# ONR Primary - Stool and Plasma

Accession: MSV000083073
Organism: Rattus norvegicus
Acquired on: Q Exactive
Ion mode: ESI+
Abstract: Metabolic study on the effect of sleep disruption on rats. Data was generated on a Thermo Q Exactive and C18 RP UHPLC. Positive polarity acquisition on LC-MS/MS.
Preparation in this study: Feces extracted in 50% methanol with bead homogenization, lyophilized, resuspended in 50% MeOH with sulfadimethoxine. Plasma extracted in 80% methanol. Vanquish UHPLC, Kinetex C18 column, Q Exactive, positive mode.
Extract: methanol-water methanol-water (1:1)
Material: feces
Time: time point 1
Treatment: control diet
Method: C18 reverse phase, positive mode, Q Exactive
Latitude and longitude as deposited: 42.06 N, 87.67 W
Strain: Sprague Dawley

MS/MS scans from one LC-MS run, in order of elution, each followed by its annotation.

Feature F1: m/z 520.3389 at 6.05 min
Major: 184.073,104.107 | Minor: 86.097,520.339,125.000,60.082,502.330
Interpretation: LPC 18:2, C26H50NO7P, [M+H]+; lysophosphatidylcholine by its class-specific fragments. The chain is known only by its carbons and double bonds.
Peak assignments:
- 520.339 C26H51NO7P+ (precursor)
- 502.330 C26H49NO6P+ (loss of H2O)
- 184.073 C5H15NO4P+
- 125.000 C2H6O4P+
- 104.107 C5H14NO+
- 86.097 C5H12N+
- 60.082 C3H10N+

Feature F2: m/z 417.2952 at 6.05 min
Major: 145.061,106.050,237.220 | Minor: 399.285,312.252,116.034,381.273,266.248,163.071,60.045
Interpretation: Ion C21H41N2O6+, likely [M+H]+ of C21H40N2O6; structure open. Class: Carboxylic acids and derivatives. Estimated probability 0.97.
Ranked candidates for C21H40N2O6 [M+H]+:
- CCCCCCCCCCCCCC(O)CC(=O)NCC(=O)NC(CO)C(=O)O (in silico) (15%)
- CC(C)CCCCCCCCCCC(O)CC(=O)NCC(=O)NC(CO)C(=O)O (in silico) (6%)
- something else (79%)
Peak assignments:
- 399.285 C21H39N2O5+ (loss of H2O)
- 266.248 C17H32NO+ (loss of C4H9NO5)
- 163.071 C5H11N2O4+
- 145.061 C5H9N2O3+
- 116.034 C4H6NO3+
- 106.050 C3H8NO3+
- 60.045 C2H6NO+

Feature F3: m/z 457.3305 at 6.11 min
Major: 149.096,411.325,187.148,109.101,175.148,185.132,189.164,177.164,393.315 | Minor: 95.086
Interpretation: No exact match. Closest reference: Betulonic acid, C=C(C)C1CCC2(C(=O)O)CCC3(C)C(CCC4C5(C)CCC(=O)C(C)(C)C5CCC43C)C12 ([M+H]+ 455.3520), shifted by +1.9793 (+O -CH2). (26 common, 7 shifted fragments) So [M+H]+ of C29H44O4. Treat the relationship as a lead only.
Peak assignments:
- 411.325 C28H43O2+ (loss of CH2O2)
- 393.315 C28H41O+ (loss of CH2O2 + H2O)
- 189.164 C14H21+
- 187.148 C14H19+
- 185.132 C14H17+
- 177.164 C13H21+
- 175.148 C13H19+
- 149.096 C10H13O+
- 109.101 C8H13+
- 95.086 C7H11+

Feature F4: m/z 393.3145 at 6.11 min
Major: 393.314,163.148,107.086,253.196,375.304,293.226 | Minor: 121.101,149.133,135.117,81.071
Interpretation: Composition C28H41O+; not identified further. Estimated probability 0.90. Co-elutes with F3, which gives this ion as a fragment: possibly formed in the source.
Peak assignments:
- 393.314 C28H41O+ (precursor)
- 293.226 C22H29+ (loss of C6H12O)
- 253.196 C19H25+ (loss of C9H16O)
- 163.148 C12H19+
- 149.133 C11H17+
- 135.117 C10H15+
- 121.101 C9H13+
- 107.086 C8H11+
- 81.071 C6H9+

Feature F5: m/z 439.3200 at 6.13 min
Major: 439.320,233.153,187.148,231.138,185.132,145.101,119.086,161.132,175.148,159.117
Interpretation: Composition C29H43O3+; not identified further. Estimated probability 1.00.
Peak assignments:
- 439.320 C29H43O3+ (precursor)
- 233.153 C15H21O2+
- 231.138 C15H19O2+
- 187.148 C14H19+
- 185.132 C14H17+
- 175.148 C13H19+
- 161.132 C12H17+
- 159.117 C12H15+
- 145.101 C11H13+
- 119.086 C9H11+

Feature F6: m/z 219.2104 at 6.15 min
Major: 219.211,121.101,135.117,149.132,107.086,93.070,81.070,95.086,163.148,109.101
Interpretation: Composition C16H27+; not identified further. Estimated probability 1.00.
Peak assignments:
- 219.211 C16H27+ (precursor)
- 163.148 C12H19+ (loss of C4H8)
- 149.132 C11H17+ (loss of C5H10)
- 135.117 C10H15+ (loss of C6H12)
- 121.101 C9H13+ (loss of C7H14)
- 109.101 C8H13+ (loss of C8H14)
- 107.086 C8H11+ (loss of C8H16)
- 95.086 C7H11+ (loss of C9H16)
- 93.070 C7H9+ (loss of C9H18)
- 81.070 C6H9+ (loss of C10H18)

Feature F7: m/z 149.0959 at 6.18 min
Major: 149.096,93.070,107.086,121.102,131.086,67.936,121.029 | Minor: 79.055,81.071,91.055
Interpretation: Composition C10H13O+; not identified further. Estimated probability 1.00.
Peak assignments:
- 149.096 C10H13O+ (precursor)
- 131.086 C10H11+ (loss of H2O)
- 121.102 C9H13+ (loss of CO)
- 107.086 C8H11+ (loss of C2H2O)
- 93.070 C7H9+ (loss of C3H4O)
- 91.055 C7H7+ (loss of C3H6O)
- 81.071 C6H9+ (loss of C4H4O)
- 79.055 C6H7+ (loss of C4H6O)

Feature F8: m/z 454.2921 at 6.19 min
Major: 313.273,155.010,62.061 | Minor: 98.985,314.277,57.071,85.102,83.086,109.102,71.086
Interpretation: Lipid: LPE 16:0 (C21H44NO7P, [M+H]+). The spectrum gives chain length, not branching or attachment site.
Peak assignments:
- 313.273 C19H37O3+ (loss of C2H8NO4P)
- 155.010 C3H8O5P+
- 109.102 C8H13+
- 98.985 H4O4P+
- 85.102 C6H13+
- 83.086 C6H11+
- 71.086 C5H11+
- 62.061 C2H8NO+
- 57.071 C4H9+

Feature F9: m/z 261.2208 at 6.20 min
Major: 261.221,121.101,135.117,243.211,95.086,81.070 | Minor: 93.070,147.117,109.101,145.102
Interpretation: Composition C18H29O+; not identified further. Estimated probability 1.00.
Peak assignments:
- 261.221 C18H29O+ (precursor)
- 243.211 C18H27+ (loss of H2O)
- 147.117 C11H15+ (loss of C7H14O)
- 145.102 C11H13+ (loss of C7H16O)
- 135.117 C10H15+ (loss of C8H14O)
- 121.101 C9H13+ (loss of C9H16O)
- 109.101 C8H13+ (loss of C10H16O)
- 95.086 C7H11+ (loss of C11H18O)
- 93.070 C7H9+ (loss of C11H20O)
- 81.070 C6H9+ (loss of C12H20O)

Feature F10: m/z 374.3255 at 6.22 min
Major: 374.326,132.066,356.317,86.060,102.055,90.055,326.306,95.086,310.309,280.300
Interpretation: Ion C21H44NO4+, likely [M+H]+ of C21H43NO4; structure open. Estimated probability 0.99.
Ranked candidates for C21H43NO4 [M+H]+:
- CCCCCCCCCCCCCCCC(O)C(CO)NC(C)C(=O)O (in silico) (20%)
- something else (80%)
Peak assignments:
- 374.326 C21H44NO4+ (precursor)
- 356.317 C21H42NO3+ (loss of H2O)
- 326.306 C20H40NO2+ (loss of CH4O2)
- 280.300 C19H38N+ (loss of C2H6O4)
- 132.066 C5H10NO3+
- 102.055 C4H8NO2+
- 95.086 C7H11+
- 90.055 C3H8NO2+
- 86.060 C4H8NO+

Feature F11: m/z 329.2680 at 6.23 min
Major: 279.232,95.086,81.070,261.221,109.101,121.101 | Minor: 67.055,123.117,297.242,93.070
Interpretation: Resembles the [M+H-H2O]+ spectrum of FA 18:1;O methyl ester (m/z 295.2632); the precursor differs by +H2O2. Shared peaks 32, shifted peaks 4. That gives C19H37O4+. Reads as two hydroxyls across a double bond. The scaffold is a hypothesis.
Peak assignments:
- 297.242 C18H33O3+ (loss of CH4O)
- 279.232 C18H31O2+ (loss of CH6O2)
- 123.117 C9H15+
- 121.101 C9H13+
- 109.101 C8H13+
- 95.086 C7H11+
- 93.070 C7H9+
- 81.070 C6H9+
- 67.055 C5H7+

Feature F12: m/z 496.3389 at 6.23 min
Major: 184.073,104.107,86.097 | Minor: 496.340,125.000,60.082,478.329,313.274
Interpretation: Lipid: LPC 16:0 (C24H50NO7P, [M+H]+).
Peak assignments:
- 496.340 C24H51NO7P+ (precursor)
- 478.329 C24H49NO6P+ (loss of H2O)
- 184.073 C5H15NO4P+
- 125.000 C2H6O4P+
- 104.107 C5H14NO+
- 86.097 C5H12N+
- 60.082 C3H10N+

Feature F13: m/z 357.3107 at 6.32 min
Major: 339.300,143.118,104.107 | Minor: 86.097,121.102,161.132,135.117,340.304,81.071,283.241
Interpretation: Ion C20H41N2O3+, likely [M+H]+ of C20H40N2O3; structure open. Estimated probability 0.79.
Peak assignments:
- 339.300 C20H39N2O2+ (loss of H2O)
- 161.132 C12H17+ (loss of C8H24N2O3)
- 143.118 C7H15N2O+
- 135.117 C10H15+
- 121.102 C9H13+
- 104.107 C5H14NO+
- 86.097 C5H12N+
- 81.071 C6H9+

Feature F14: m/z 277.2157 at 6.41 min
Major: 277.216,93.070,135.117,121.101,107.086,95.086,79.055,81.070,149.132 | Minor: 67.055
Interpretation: Composition C18H29O2+; not identified further. Estimated probability 1.00.
Peak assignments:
- 277.216 C18H29O2+ (precursor)
- 149.132 C11H17+ (loss of C7H12O2)
- 135.117 C10H15+ (loss of C8H14O2)
- 121.101 C9H13+ (loss of C9H16O2)
- 107.086 C8H11+ (loss of C10H18O2)
- 95.086 C7H11+ (loss of C11H18O2)
- 93.070 C7H9+ (loss of C11H20O2)
- 81.070 C6H9+ (loss of C12H20O2)
- 79.055 C6H7+ (loss of C12H22O2)
- 67.055 C5H7+

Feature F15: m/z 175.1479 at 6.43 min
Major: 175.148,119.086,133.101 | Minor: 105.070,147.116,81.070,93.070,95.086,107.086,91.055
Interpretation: Composition C13H19+; not identified further. Estimated probability 1.00.
Peak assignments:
- 175.148 C13H19+ (precursor)
- 147.116 C11H15+ (loss of C2H4)
- 133.101 C10H13+ (loss of C3H6)
- 119.086 C9H11+ (loss of C4H8)
- 107.086 C8H11+ (loss of C5H8)
- 105.070 C8H9+ (loss of C5H10)
- 95.086 C7H11+ (loss of C6H8)
- 93.070 C7H9+ (loss of C6H10)
- 91.055 C7H7+ (loss of C6H12)
- 81.070 C6H9+ (loss of C7H10)

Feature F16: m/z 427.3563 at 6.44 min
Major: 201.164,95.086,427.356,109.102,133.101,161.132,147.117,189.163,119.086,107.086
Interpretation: Composition C29H47O2+; not identified further. Class: Prenol lipids. Estimated probability 1.00.
Peak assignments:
- 427.356 C29H47O2+ (precursor)
- 201.164 C15H21+
- 189.163 C14H21+
- 161.132 C12H17+
- 147.117 C11H15+
- 133.101 C10H13+
- 119.086 C9H11+
- 109.102 C8H13+
- 107.086 C8H11+
- 95.086 C7H11+

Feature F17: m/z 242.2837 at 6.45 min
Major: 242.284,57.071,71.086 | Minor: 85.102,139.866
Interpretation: Composition C16H36N+; not identified further. Estimated probability 1.00.
Peak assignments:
- 242.284 C16H36N+ (precursor)
- 85.102 C6H13+ (loss of C10H23N)
- 71.086 C5H11+ (loss of C11H25N)
- 57.071 C4H9+ (loss of C12H27N)

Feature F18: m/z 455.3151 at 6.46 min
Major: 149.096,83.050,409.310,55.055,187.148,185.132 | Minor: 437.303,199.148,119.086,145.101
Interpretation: Composition C29H43O4+; not identified further. Estimated probability 0.97.
Peak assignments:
- 409.310 C28H41O2+ (loss of CH2O2)
- 199.148 C15H19+
- 187.148 C14H19+
- 185.132 C14H17+
- 149.096 C10H13O+
- 145.101 C11H13+
- 119.086 C9H11+
- 83.050 C5H7O+
- 55.055 C4H7+

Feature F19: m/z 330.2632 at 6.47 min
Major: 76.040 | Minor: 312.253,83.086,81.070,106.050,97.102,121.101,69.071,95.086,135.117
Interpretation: Level 2: 3-hydroxyhexadecanoyl glycine | C18H35NO4 | [M+H]+ | CCCCCCCCCCCCCC(O)CC(=O)NCC(=O)O The spectrum does not place double bonds or branches. Class: Organic acids and derivatives > Carboxylic acids and derivatives.
Peak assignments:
- 312.253 C18H34NO3+ (loss of H2O)
- 135.117 C10H15+ (loss of C8H21NO4)
- 121.101 C9H13+
- 97.102 C7H13+
- 95.086 C7H11+
- 83.086 C6H11+
- 81.070 C6H9+
- 76.040 C2H6NO2+
- 69.071 C5H9+

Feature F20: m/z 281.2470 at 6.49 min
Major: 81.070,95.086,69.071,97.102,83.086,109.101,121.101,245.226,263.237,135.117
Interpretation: Composition C18H33O2+; not identified further. Class: Fatty Acyls. Estimated probability 1.00.
Peak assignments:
- 263.237 C18H31O+ (loss of H2O)
- 245.226 C18H29+ (loss of 2 H2O)
- 135.117 C10H15+ (loss of C8H18O2)
- 121.101 C9H13+ (loss of C9H20O2)
- 109.101 C8H13+ (loss of C10H20O2)
- 97.102 C7H13+ (loss of C11H20O2)
- 95.086 C7H11+ (loss of C11H22O2)
- 83.086 C6H11+ (loss of C12H22O2)
- 81.070 C6H9+
- 69.071 C5H9+

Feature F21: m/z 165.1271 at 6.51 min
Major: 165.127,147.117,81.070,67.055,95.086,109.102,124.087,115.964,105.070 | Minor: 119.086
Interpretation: Composition C11H17O+; not identified further. Estimated probability 1.00.
Peak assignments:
- 165.127 C11H17O+ (precursor)
- 147.117 C11H15+ (loss of H2O)
- 119.086 C9H11+ (loss of C2H6O)
- 109.102 C8H13+ (loss of C3H4O)
- 105.070 C8H9+ (loss of C3H8O)
- 95.086 C7H11+ (loss of C4H6O)
- 81.070 C6H9+ (loss of C5H8O)
- 67.055 C5H7+ (loss of C6H10O)

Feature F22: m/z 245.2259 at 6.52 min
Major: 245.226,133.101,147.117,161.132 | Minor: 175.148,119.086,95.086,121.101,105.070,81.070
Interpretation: Composition C18H29+; not identified further. Estimated probability 1.00.
Peak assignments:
- 245.226 C18H29+ (precursor)
- 175.148 C13H19+ (loss of C5H10)
- 161.132 C12H17+ (loss of C6H12)
- 147.117 C11H15+ (loss of C7H14)
- 133.101 C10H13+ (loss of C8H16)
- 121.101 C9H13+ (loss of C9H16)
- 119.086 C9H11+ (loss of C9H18)
- 105.070 C8H9+ (loss of C10H20)
- 95.086 C7H11+ (loss of C11H18)
- 81.070 C6H9+ (loss of C12H20)

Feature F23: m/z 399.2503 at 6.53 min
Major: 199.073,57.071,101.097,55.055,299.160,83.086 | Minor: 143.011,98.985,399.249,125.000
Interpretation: C18H39O7P, seen as [M+H]+; assigned to Tri(butoxyethyl)phosphate, CCCCOCCOP(=O)(OCCOCCCC)OCCOCCCC. Class: Organic phosphoric acids and derivatives. Estimated probability 0.95.
Ranked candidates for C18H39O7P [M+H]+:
- Tri(butoxyethyl)phosphate, CCCCOCCOP(=O)(OCCOCCCC)OCCOCCCC (95%)
- something else (5%)
Peak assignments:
- 399.249 C18H40O7P+ (precursor)
- 199.073 C6H16O5P+
- 143.011 C2H8O5P+
- 125.000 C2H6O4P+
- 101.097 C6H13O+ (*CCOCCCC)
- 98.985 H4O4P+
- 83.086 C6H11+
- 57.071 C4H9+ (*CCCC)
- 55.055 C4H7+

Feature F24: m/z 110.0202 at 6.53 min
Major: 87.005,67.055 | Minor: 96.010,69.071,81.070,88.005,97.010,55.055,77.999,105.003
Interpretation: No annotation.

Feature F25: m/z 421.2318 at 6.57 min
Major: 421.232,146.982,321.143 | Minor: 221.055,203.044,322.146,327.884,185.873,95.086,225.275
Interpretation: Ion C18H39NaO7P+, likely [M+Na]+ of C18H39O7P; structure open. Estimated probability 0.99.
Ranked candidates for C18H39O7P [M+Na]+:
- Tri(butoxyethyl)phosphate, CCCCOCCOP(=O)(OCCOCCCC)OCCOCCCC (17%)
- something else (83%)
Peak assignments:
- 421.232 C18H39NaO7P+ (precursor)
- 321.143 C12H27NaO6P+ (loss of C6H12O)
- 221.055 C6H15NaO5P+
- 203.044 C6H13NaO4P+
- 146.982 C2H5NaO4P+
- 95.086 C7H11+

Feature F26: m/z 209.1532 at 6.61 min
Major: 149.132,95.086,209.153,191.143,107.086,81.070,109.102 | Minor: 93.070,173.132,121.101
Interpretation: Composition C13H21O2+; not identified further. Estimated probability 1.00.
Peak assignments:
- 209.153 C13H21O2+ (precursor)
- 191.143 C13H19O+ (loss of H2O)
- 173.132 C13H17+ (loss of 2 H2O)
- 149.132 C11H17+ (loss of C2H4O2)
- 121.101 C9H13+ (loss of C4H8O2)
- 109.102 C8H13+ (loss of C5H8O2)
- 107.086 C8H11+ (loss of C5H10O2)
- 95.086 C7H11+ (loss of C6H10O2)
- 93.070 C7H9+ (loss of C6H12O2)
- 81.070 C6H9+ (loss of C7H12O2)

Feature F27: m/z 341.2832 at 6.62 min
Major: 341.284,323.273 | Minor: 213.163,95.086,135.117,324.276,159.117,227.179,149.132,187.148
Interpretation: Composition C24H37O+; not identified further. Class: Steroids and steroid derivatives. Estimated probability 1.00.
Ranked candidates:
- CC(CCC=O)C1CCC2C3CCC4CC(O)CCC4(C)C3=CCC12C as [M+H-H2O]+ (4%)
- CC(=O)CCCC1CCC2C3CC=C4CC(O)CCC4(C)C3CCC12C as [M+H-H2O]+ (3%)
- Lithocholic acid, CC(CCC(=O)O)C1CCC2C3CCC4CC(O)CCC4(C)C3CCC12C as [M+H-2H2O]+ (3%)
- something else (90%)
Peak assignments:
- 341.284 C24H37O+ (precursor)
- 323.273 C24H35+ (loss of H2O)
- 227.179 C17H23+ (loss of C7H14O)
- 213.163 C16H21+ (loss of C8H16O)
- 187.148 C14H19+ (loss of C10H18O)
- 159.117 C12H15+ (loss of C12H22O)
- 149.132 C11H17+ (loss of C13H20O)
- 135.117 C10H15+
- 95.086 C7H11+

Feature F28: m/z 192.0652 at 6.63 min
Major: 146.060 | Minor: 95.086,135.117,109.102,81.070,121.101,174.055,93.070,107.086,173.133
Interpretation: Ion C10H10NO3+, likely [M+H]+ of C10H9NO3; structure open. Class: Indoles and derivatives. Estimated probability 0.98.
Ranked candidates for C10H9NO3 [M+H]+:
- 5-hydroxyindole-3-acetic acid, O=C(O)Cc1c[nH]c2ccc(O)cc12 (7%)
- (2-oxo-2,3-dihydro-1H-indol-3-yl)acetic acid, O=C(O)CC1C(O)=Nc2ccccc21 (3%)
- something else (90%)
Peak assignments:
- 174.055 C10H8NO2+ (loss of H2O)
- 146.060 C9H8NO+ (loss of CH2O2)
- 93.070 C7H9+ (loss of C3HNO3)

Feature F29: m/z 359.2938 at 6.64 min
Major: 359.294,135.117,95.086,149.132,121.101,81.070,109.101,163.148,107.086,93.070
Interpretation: C24H40O3, seen as [M+H-H2O]+. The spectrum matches Lithocholic acid, CC(CCC(=O)O)C1CCC2C3CCC4CC(O)CCC4(C)C3CCC12C (MSI level 2).
Peak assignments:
- 359.294 C24H39O2+ (precursor)
- 163.148 C12H19+ (loss of C12H20O2)
- 149.132 C11H17+
- 135.117 C10H15+
- 121.101 C9H13+
- 109.101 C8H13+
- 107.086 C8H11+
- 95.086 C7H11+
- 93.070 C7H9+
- 81.070 C6H9+

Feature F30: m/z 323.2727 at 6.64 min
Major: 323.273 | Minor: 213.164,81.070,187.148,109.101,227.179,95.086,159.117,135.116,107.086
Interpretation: Composition C24H35+; not identified further. Estimated probability 0.94.
Peak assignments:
- 323.273 C24H35+ (precursor)
- 227.179 C17H23+ (loss of C7H12)
- 213.164 C16H21+ (loss of C8H14)
- 187.148 C14H19+ (loss of C10H16)
- 159.117 C12H15+ (loss of C12H20)
- 135.116 C10H15+ (loss of C14H20)
- 109.101 C8H13+
- 107.086 C8H11+
- 95.086 C7H11+
- 81.070 C6H9+

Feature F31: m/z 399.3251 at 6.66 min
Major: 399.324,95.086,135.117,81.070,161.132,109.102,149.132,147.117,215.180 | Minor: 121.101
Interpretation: Composition C27H43O2+; not identified further. Class: Steroids and steroid derivatives. Estimated probability 0.99.
Peak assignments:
- 399.324 C27H43O2+ (precursor)
- 215.180 C16H23+ (loss of C11H20O2)
- 161.132 C12H17+
- 149.132 C11H17+
- 147.117 C11H15+
- 135.117 C10H15+
- 121.101 C9H13+
- 109.102 C8H13+
- 95.086 C7H11+
- 81.070 C6H9+

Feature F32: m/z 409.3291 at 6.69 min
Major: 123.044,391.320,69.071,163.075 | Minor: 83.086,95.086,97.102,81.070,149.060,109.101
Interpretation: Ion C25H45O4+, likely [M+H]+ of C25H44O4; structure open. Estimated probability 0.99.
Peak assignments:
- 391.320 C25H43O3+ (loss of H2O)
- 163.075 C10H11O2+
- 149.060 C9H9O2+
- 123.044 C7H7O2+
- 109.101 C8H13+
- 97.102 C7H13+
- 95.086 C7H11+
- 83.086 C6H11+
- 81.070 C6H9+
- 69.071 C5H9+

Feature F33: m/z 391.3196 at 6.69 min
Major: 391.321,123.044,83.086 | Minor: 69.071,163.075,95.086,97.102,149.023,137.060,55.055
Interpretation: Composition C25H43O3+; not identified further. Class: Fatty Acyls. Estimated probability 1.00. Possibly an in-source product of F32.
Peak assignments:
- 391.321 C25H43O3+ (precursor)
- 163.075 C10H11O2+
- 137.060 C8H9O2+
- 123.044 C7H7O2+
- 97.102 C7H13+
- 95.086 C7H11+
- 83.086 C6H11+
- 69.071 C5H9+
- 55.055 C4H7+

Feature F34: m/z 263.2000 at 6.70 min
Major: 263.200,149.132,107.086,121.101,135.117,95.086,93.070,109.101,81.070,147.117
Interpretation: Composition C17H27O2+; not identified further. Estimated probability 1.00.
Peak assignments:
- 263.200 C17H27O2+ (precursor)
- 149.132 C11H17+ (loss of C6H10O2)
- 147.117 C11H15+ (loss of C6H12O2)
- 135.117 C10H15+ (loss of C7H12O2)
- 121.101 C9H13+ (loss of C8H14O2)
- 109.101 C8H13+ (loss of C9H14O2)
- 107.086 C8H11+ (loss of C9H16O2)
- 95.086 C7H11+ (loss of C10H16O2)
- 93.070 C7H9+ (loss of C10H18O2)
- 81.070 C6H9+ (loss of C11H18O2)

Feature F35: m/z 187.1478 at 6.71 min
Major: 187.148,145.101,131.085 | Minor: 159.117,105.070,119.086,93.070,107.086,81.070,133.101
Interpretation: Composition C14H19+; not identified further. Estimated probability 1.00.
Peak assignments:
- 187.148 C14H19+ (precursor)
- 159.117 C12H15+ (loss of C2H4)
- 145.101 C11H13+ (loss of C3H6)
- 133.101 C10H13+ (loss of C4H6)
- 131.085 C10H11+ (loss of C4H8)
- 119.086 C9H11+ (loss of C5H8)
- 107.086 C8H11+ (loss of C6H8)
- 105.070 C8H9+ (loss of C6H10)
- 93.070 C7H9+ (loss of C7H10)
- 81.070 C6H9+ (loss of C8H10)

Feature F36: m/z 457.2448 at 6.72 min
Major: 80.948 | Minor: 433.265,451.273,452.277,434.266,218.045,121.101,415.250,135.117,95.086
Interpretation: Not annotated.

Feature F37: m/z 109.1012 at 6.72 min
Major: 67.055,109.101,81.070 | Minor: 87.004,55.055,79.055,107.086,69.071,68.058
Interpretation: Composition C8H13+; not identified further. Estimated probability 1.00.
Peak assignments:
- 109.101 C8H13+ (precursor)
- 81.070 C6H9+ (loss of C2H4)
- 67.055 C5H7+ (loss of C3H6)
- 55.055 C4H7+ (loss of C4H6)

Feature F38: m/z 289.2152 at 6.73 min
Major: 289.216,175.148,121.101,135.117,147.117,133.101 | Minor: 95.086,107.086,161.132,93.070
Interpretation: Composition C19H29O2+; not identified further. Estimated probability 1.00.
Peak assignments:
- 289.216 C19H29O2+ (precursor)
- 175.148 C13H19+ (loss of C6H10O2)
- 161.132 C12H17+ (loss of C7H12O2)
- 147.117 C11H15+ (loss of C8H14O2)
- 135.117 C10H15+ (loss of C9H14O2)
- 133.101 C10H13+ (loss of C9H16O2)
- 121.101 C9H13+ (loss of C10H16O2)
- 107.086 C8H11+ (loss of C11H18O2)
- 95.086 C7H11+ (loss of C12H18O2)
- 93.070 C7H9+ (loss of C12H20O2)
